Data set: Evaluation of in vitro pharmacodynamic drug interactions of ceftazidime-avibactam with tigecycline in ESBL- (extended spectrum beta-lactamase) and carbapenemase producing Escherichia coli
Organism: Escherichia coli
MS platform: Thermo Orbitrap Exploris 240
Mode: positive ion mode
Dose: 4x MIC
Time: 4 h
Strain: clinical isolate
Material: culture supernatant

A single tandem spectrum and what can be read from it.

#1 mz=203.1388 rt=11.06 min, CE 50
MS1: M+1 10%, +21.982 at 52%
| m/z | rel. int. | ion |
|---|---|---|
| 140.1068 | 64 | C8H14NO+ (loss of CH5NO2) |
| 132.1022 | 21 | C6H14NO2+ (loss of C3H5NO) |
| 112.0758 | 19 | C6H10NO+ (loss of C3H9NO2) |
| 86.0963 | 88 | C5H12N+ (loss of C4H7NO3) |
| 84.0807 | 100 | C5H10N+ (loss of C4H9NO3) |
| 83.0728 | 15 |  |
| 70.0652 | 15 | C4H8N+ (loss of C5H11NO3) |
| 65.8929 | 11 |  |
ID: Composition C9H19N2O3+; not identified further. (p = 1.00)
